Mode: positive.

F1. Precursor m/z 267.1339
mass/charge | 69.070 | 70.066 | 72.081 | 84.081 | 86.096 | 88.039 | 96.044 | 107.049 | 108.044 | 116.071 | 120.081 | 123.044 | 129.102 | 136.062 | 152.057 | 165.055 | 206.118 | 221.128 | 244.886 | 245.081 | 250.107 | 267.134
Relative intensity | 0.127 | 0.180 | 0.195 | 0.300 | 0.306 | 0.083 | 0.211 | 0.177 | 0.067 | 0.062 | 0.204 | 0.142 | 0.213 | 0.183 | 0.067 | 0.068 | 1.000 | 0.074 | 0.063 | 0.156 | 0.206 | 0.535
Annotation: Composition C13H19N2O4+; not identified further. Confidence 0.98. Observed at 0.7 min.
Fragment ions: 69.070 C5H9+; 70.066 C4H8N+; 72.081 C4H10N+; 84.081 C5H10N+; 86.096 C5H12N+; 88.039 C3H6NO2+; 96.044 C5H6NO+; 107.049 C7H7O+; 108.044 C6H6NO+; 116.071 C5H10NO2+; 120.081 C8H10N+; 123.044 C7H7O2+; 129.102 C6H13N2O+; 165.055 C9H9O3+; 206.118 C12H16NO2+ (loss of CH3NO2); 221.128 C12H17N2O2+ (loss of CH2O2); 250.107 C13H16NO4+ (loss of NH3); 267.134 C13H19N2O4+ precursor

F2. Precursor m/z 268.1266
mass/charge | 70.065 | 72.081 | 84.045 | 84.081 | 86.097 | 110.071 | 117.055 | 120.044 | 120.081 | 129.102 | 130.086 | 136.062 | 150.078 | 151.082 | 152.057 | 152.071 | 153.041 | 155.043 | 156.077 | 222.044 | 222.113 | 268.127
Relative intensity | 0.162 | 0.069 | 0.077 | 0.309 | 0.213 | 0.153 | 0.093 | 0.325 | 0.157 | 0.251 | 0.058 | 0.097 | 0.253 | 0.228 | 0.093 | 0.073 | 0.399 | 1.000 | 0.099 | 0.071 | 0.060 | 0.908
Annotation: C10H19N3NaO4+; most likely C10H19N3O4 as [M+Na]+. No structure assigned. Likely class: Carboxylic acids and derivatives. Another ion of the same compound would help confirm this. Confidence 0.92. Observed at 0.6 min.
Fragment ions: 70.065 C4H8N+; 72.081 C4H10N+; 84.045 C4H6NO+; 84.081 C5H10N+; 86.097 C5H12N+; 110.071 C5H8N3+; 117.055 C5H9O3+; 120.044 C7H6NO+; 120.081 C8H10N+; 129.102 C6H13N2O+; 130.086 C6H12NO2+; 150.078 C8H10N2O+•; 152.071 C8H10NO2+; 155.043 C4H8N2NaO3+; 156.077 C6H10N3O2+; 268.127 C10H19N3NaO4+ precursor

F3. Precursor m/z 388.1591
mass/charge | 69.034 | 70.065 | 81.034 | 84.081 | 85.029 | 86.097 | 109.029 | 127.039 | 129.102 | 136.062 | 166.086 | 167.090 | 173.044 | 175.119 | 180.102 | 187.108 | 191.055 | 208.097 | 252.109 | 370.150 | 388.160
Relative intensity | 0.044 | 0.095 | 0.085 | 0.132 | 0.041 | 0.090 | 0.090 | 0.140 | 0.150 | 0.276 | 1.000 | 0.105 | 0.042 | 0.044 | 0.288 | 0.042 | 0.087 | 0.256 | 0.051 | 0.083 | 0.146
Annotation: Composition C17H26NO9+; not identified further. Confidence 0.97. Observed at 0.4 min.
Fragment ions: 69.034 C4H5O+; 70.065 C4H8N+; 81.034 C5H5O+; 84.081 C5H10N+; 85.029 C4H5O2+; 86.097 C5H12N+; 109.029 C6H5O2+; 127.039 C6H7O3+; 166.086 C9H12NO2+; 173.044 C7H9O5+; 180.102 C10H14NO2+; 191.055 C7H11O6+; 208.097 C11H14NO3+; 252.109 C9H18NO7+; 370.150 C17H24NO8+ (loss of H2O); 388.160 C17H26NO9+ precursor

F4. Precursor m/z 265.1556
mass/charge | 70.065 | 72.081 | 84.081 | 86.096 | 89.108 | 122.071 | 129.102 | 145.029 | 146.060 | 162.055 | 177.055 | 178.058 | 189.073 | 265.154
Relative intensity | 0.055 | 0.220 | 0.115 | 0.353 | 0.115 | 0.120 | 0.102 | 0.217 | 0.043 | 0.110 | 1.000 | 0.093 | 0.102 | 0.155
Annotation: [M+H]+ of C14H20N2O3: Feruloylputrescine, COc1cc(C=CC(=O)NCCCCN)ccc1O, or an isomer much like it. Likely class: Cinnamic acids and derivatives. Confidence 0.92. Observed at 1.1 min.
Fragment ions: 70.065 C4H8N+; 72.081 C4H10N+; 84.081 C5H10N+; 86.096 C5H12N+; 89.108 C4H13N2+; 129.102 C6H13N2O+; 145.029 C9H5O2+; 146.060 C9H8NO+; 162.055 C9H8NO2+; 177.055 C10H9O3+ (loss of C4H12N2); 265.154 C14H21N2O3+ precursor
Chance of each structure for C14H20N2O3 [M+H]+: 46% Feruloylputrescine, COc1cc(C=CC(=O)NCCCCN)ccc1O; 54% not listed

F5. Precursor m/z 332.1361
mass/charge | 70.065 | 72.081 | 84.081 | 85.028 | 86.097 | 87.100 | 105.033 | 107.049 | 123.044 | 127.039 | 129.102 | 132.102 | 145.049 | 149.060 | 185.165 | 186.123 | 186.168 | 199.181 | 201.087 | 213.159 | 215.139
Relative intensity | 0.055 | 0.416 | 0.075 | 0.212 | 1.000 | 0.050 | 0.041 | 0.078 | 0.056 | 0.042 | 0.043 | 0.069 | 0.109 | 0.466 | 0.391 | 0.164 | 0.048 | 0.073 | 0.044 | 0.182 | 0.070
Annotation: Composition C14H22NO8+; not identified further. Confidence 0.99. Observed at 0.8 min.
Fragment ions: 85.028 C4H5O2+; 105.033 C7H5O+; 107.049 C7H7O+; 123.044 C7H7O2+; 127.039 C6H7O3+; 145.049 C6H9O4+; 149.060 C9H9O2+

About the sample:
Species: Mus musculus
Instrument: Q Exactive
Preparation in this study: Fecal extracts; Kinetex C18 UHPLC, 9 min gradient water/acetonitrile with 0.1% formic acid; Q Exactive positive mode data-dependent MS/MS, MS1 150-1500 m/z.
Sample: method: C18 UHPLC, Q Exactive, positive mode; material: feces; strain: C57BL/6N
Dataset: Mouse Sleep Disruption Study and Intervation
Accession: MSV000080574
